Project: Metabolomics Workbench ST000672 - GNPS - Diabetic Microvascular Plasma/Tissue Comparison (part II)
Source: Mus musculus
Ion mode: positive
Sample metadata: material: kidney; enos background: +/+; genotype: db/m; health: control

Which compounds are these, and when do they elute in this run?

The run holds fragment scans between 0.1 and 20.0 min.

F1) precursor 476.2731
mass 176.9938 i 1
mass 184.0754 i 1
mass 195.0004 i 1
mass 203.0808 i 1
mass 313.2747 i 11 ann C19H37O3+
mass 313.2990 i 1
mass 353.2607 i 2
mass 415.2207 i 13 ann C19H37NaO6P+
mass 433.0700 i 1
mass 433.2328 i 59 ann C19H39NaO7P+
mass 441.3146 i 3
mass 441.3338 i 2
mass 459.3242 i 1
mass 459.3469 i 1
mass 476.2745 i 100 ann precursor
Assignment: Lipid LPE 16:0 (C21H44NO7P, [M+Na]+), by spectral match. Elutes at 1.72 min.

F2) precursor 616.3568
mass 184.0730 i 2
mass 411.3092 i 2
mass 433.2922 i 15 ann C24H42NaO5+
mass 453.3120 i 1
mass 475.2949 i 1
mass 475.3400 i 7 ann C27H48NaO5+
mass 556.2768 i 1
mass 557.2845 i 23 ann C26H47NaO9P+
mass 573.2761 i 2
mass 598.3129 i 1
mass 616.3549 i 100 ann precursor
Assignment: Ion formula C29H56NNaO9P+; adduct and structure open. Elutes at 1.81 min.

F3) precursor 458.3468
mass 71.0875 i 2
mass 71.0982 i 1
mass 85.1017 i 1
mass 88.1164 i 1
mass 89.0628 i 2
mass 95.0866 i 1
mass 121.0639 i 7
mass 133.0773 i 2
mass 133.0857 i 7
mass 135.0727 i 2
mass 147.0747 i 2
mass 165.0904 i 9 ann C10H13O2+
mass 184.0709 i 11
mass 209.1146 i 8
mass 227.1391 i 2
mass 247.2067 i 6 ann C17H27O+
mass 271.1472 i 3
mass 291.2314 i 11
mass 297.2895 i 2
mass 315.1816 i 46 ann C16H27O6+
mass 317.2918 i 2
mass 335.2560 i 1
mass 399.3464 i 1
mass 400.3405 i 5 ann C23H46NO4+
mass 423.3524 i 1
mass 441.2822 i 1
mass 441.3217 i 84 ann C25H45O6+
mass 449.2639 i 1
mass 458.3461 i 100 ann precursor
Assignment: Ion C25H48NO6+, likely [M+NH4]+ of C25H44O6; structure open. Elutes at 1.50 min.
Ranked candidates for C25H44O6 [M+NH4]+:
CCCCCCC(C)(C)c1ccc(OCCOCCOCCOCCOCCO)cc1, p=0.50
CCCCCCCCCc1ccc(OCCOCCOCCOCCOCCO)cc1, p=0.06
CCC(C)CCC(CC)c1ccc(OCCOCCOCCOCCOCCO)cc1, p=0.04
CCCCCC(C)(CC)c1ccc(OCCOCCOCCOCCOCCO)cc1, p=0.04
not listed, p=0.36

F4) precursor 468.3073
mass 62.0630 i 1
mass 71.0927 i 1
mass 88.1142 i 2
mass 89.0630 i 2
mass 155.0044 i 2
mass 177.1086 i 1
mass 216.0698 i 2
mass 283.1743 i 6
mass 296.2951 i 7 ann C19H38NO+
mass 327.2880 i 66 ann C20H39O3+
mass 407.2575 i 6 ann C20H40O6P+
mass 450.2960 i 22 ann C22H45NO6P+
mass 450.3284 i 1
mass 451.3671 i 3
mass 468.3069 i 100 ann precursor
Assignment: Lipid: LPE 17:0 (C22H46NO7P, [M+H]+). Elutes at 1.98 min.

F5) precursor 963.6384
mass 341.3057 i 15 ann C21H41O3+
mass 421.2723 i 2
mass 464.3129 i 14 ann C23H47NO6P+
mass 482.3239 i 77 ann C23H49NO7P+
mass 963.6375 i 100 ann precursor
Assignment: Ion formula C46H97N2O14P2+; adduct and structure open. Elutes at 2.38 min.

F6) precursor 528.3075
mass 81.0745 i 3
mass 88.1110 i 1
mass 119.0856 i 2
mass 161.9687 i 1
mass 163.1131 i 1
mass 169.1090 i 2
mass 184.0686 i 3
mass 356.2841 i 1
mass 367.1987 i 1
mass 387.2300 i 1
mass 387.2894 i 80 ann C25H39O3+
mass 409.1739 i 3
mass 433.2034 i 2
mass 469.2764 i 4
mass 510.2849 i 7
mass 510.2980 i 6 ann C27H45NO6P+
mass 510.3288 i 3
mass 510.3439 i 2
mass 511.3520 i 2
mass 528.3069 i 100 ann precursor
Assignment: [M+H]+ of LPE 22:5, C27H46NO7P (rule-based lipid annotation). Elutes at 1.46 min.

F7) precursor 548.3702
mass 86.0988 i 2
mass 104.1073 i 8 ann C5H14NO+
mass 125.0037 i 1
mass 155.0187 i 1
mass 159.0708 i 1
mass 162.9469 i 1
mass 184.0725 i 20
mass 184.0936 i 2
mass 210.0517 i 1
mass 279.2696 i 1 ann C19H35O+
mass 308.0865 i 4
mass 365.3041 i 1
mass 390.2750 i 2 ann C20H41NO4P+
mass 433.1899 i 1
mass 489.2362 i 30
mass 530.3591 i 7 ann C28H53NO6P+
mass 531.2906 i 1
mass 546.5634 i 1
mass 546.6416 i 1
mass 548.3681 i 100 ann precursor
Assignment: [M+H]+ of LPC 20:2, C28H54NO7P (rule-based lipid annotation). Elutes at 1.90 min.

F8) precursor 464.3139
mass 98.9831 i 1
mass 142.0241 i 1
mass 155.0134 i 1
mass 173.0205 i 1
mass 184.0725 i 1
mass 292.3008 i 19 ann C20H38N+
mass 303.2328 i 1 ann C20H31O2+
mass 310.3099 i 13 ann C20H40NO+
mass 390.2758 i 2 ann C20H41NO4P+
mass 446.3037 i 12 ann C23H45NO5P+
mass 464.3137 i 100 ann precursor
Assignment: [M+H]+ of LPE O-18:2, C23H46NO6P. Elutes at 2.20 min.

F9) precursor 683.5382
mass 184.0723 i 4
mass 353.2664 i 100 ann C19H38NaO4+
mass 500.3442 i 2
mass 526.3804 i 2
mass 582.2479 i 1
mass 605.3994 i 6
mass 623.3366 i 2
mass 624.3226 i 2
mass 625.4066 i 1
mass 638.3112 i 3
mass 648.4220 i 2
mass 665.4437 i 1
mass 683.5331 i 15
Assignment: Ion formula C38H76NaO8+; adduct and structure open. Elutes at 2.59 min.

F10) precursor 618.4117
mass 124.9994 i 1
mass 184.0735 i 24
mass 237.1122 i 1
mass 313.2727 i 1 ann C19H37O3+
mass 341.3029 i 1
mass 364.2597 i 1
mass 367.2860 i 1 ann C22H39O4+
mass 435.3133 i 1
mass 477.3569 i 19 ann C29H49O5+
mass 558.3208 i 1
mass 559.3027 i 7
mass 600.3634 i 2
mass 618.4064 i 100 ann precursor
Assignment: phosphatidylcholine; PC 24:2; C32H60NO8P; [M+H]+. Elutes at 2.16 min.

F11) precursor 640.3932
mass 104.1080 i 1
mass 146.9813 i 1 ann C2H5NaO4P+
mass 184.0722 i 10
mass 185.0777 i 2
mass 457.3268 i 10
mass 459.2228 i 1
mass 463.3420 i 2
mass 464.3384 i 1
mass 482.3618 i 4
mass 483.3612 i 8 ann C28H52O4P+
mass 499.3508 i 2
mass 520.2735 i 2
mass 579.3167 i 1
mass 581.3220 i 27 ann C29H51NaO8P+
mass 582.3986 i 1
mass 597.3168 i 1
mass 604.3434 i 1
mass 604.3766 i 1
mass 605.3995 i 14
mass 622.3463 i 2
mass 622.4230 i 4
mass 623.3932 i 1
mass 623.4245 i 2
mass 640.3940 i 100 ann precursor
Assignment: [M+Na]+ of PC 24:2, C32H60NO8P. Elutes at 2.26 min.

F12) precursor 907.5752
mass 184.0726 i 1
mass 282.2833 i 1
mass 313.2746 i 11 ann C19H37O3+
mass 393.2421 i 2
mass 436.2821 i 10 ann C21H43NO6P+
mass 454.2925 i 52 ann C21H45NO7P+
mass 724.4410 i 2
mass 848.4303 i 3
mass 889.4947 i 1
mass 889.5618 i 1
mass 907.5721 i 100 ann precursor
Assignment: Level 3: C21H44NO7P | [2M+H]+ | LPE 16:0 or isomer. Elutes at 1.69 min.

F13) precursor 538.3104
mass 85.0331 i 3
mass 86.0974 i 2
mass 125.0033 i 3
mass 184.0730 i 54
mass 282.2794 i 3
mass 313.2694 i 2
mass 397.2951 i 100 ann C23H41O5+
mass 478.2472 i 1
mass 479.2339 i 2
mass 480.3376 i 2
mass 495.2737 i 1
mass 520.3090 i 11
mass 536.5944 i 2
Assignment: Ion formula C25H49NO9P+; adduct and structure open. Likely class: Glycerophospholipids. Elutes at 1.57 min.
